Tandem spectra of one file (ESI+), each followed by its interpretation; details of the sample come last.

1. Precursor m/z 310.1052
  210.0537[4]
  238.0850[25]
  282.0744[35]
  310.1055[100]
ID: The ion is C18H16NO4+. (p = 0.98). Elutes at 164 s.
Assigned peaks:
310.1055 precursor
282.0744 C16H12NO4+ (C2H4 lost)
238.0850 C15H12NO2+ (C3H4O2 lost)
210.0537 C13H8NO2+
Candidates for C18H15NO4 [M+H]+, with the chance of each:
ethyl 4-(1,3-dioxo-4H-isoquinolin-2-yl)benzoate, CCOC(=O)c1ccc(N2C(=O)Cc3ccccc3C2=O)cc1: 0.04
ethyl 2-(4-hydroxyphenyl)-4-oxoquinoline-1-carboxylate, CCOC(=O)n1c(-c2ccc(O)cc2)cc(=O)c2ccccc21: 0.03
ethyl N-(2-oxo-3-phenylchromen-7-yl)carbamate, CCOC(=O)Nc1ccc2cc(-c3ccccc3)c(=O)oc2c1: 0.03
not listed: 0.90

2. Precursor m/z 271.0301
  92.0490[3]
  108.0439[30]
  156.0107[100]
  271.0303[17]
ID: Neutral formula C9H10N4O2S2 ([M+H]+); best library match sulfamethizole, SMILES Cc1nnc(NS(=O)(=O)c2ccc(N)cc2)s1. Compound class: Benzenoids > Benzene and substituted derivatives. Elutes at 164 s.
Assigned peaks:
271.0303 precursor
156.0107 C6H6NO2S+ (piece *S(=O)(=O)c1ccc(N)cc1)
108.0439 C6H6NO+
92.0490 C6H6N+ (piece *c1ccc(N)cc1)

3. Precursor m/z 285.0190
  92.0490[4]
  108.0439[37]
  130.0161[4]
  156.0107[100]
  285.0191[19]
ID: Level 2: Sulfachloropyridazine | C10H9ClN4O2S | [M+H]+ | c1cc(S(=O)(=O)Nc2ccc(Cl)nn2)ccc1N. Belongs to Benzene and substituted derivatives. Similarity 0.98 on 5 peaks. Elutes at 173 s.
Assigned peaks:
285.0191 precursor
156.0107 C6H6NO2S+ (piece *S(=O)(=O)c1ccc(N)cc1)
130.0161 C4H5ClN3+ (piece *Nc1ccc(Cl)nn1)
108.0439 C6H6NO+
92.0490 C6H6N+ (piece *c1ccc(N)cc1)

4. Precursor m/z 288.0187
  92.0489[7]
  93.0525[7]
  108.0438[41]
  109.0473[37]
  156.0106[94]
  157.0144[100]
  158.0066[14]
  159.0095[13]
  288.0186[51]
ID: Ion C10H11ClN3O3S+, likely [M+H]+ of C10H10ClN3O3S; structure open. (p = 0.92). Elutes at 180 s.
Assigned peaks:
288.0186 precursor
159.0095 C6H7O3S+
156.0106 C6H6NO2S+
108.0438 C6H6NO+
92.0489 C6H6N+
Candidates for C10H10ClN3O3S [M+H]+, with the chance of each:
Cc1onc(NS(=O)(=O)c2ccc(N)cc2)c1Cl: 0.56
not listed: 0.44

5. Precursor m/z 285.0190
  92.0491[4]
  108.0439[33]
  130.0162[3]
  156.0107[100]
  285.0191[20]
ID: Neutral formula C10H9ClN4O2S ([M+H]+); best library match Sulfachloropyridazine, SMILES Nc1ccc(S(=O)(=O)Nc2ccc(Cl)nn2)cc1. Belongs to Benzenoids / Benzene and substituted derivatives. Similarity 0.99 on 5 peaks. Elutes at 183 s.
Assigned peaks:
285.0191 precursor
156.0107 C6H6NO2S+ (piece *S(=O)(=O)c1ccc(N)cc1)
130.0162 C4H5ClN3+ (piece *Nc1ccc(Cl)nn1)
108.0439 C6H6NO+
92.0491 C6H6N+ (piece *c1ccc(N)cc1)

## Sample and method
Mass spectrometer: Q Exactive
Run type: pooled QC
Method: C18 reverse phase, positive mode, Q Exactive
Title: Soil DOM
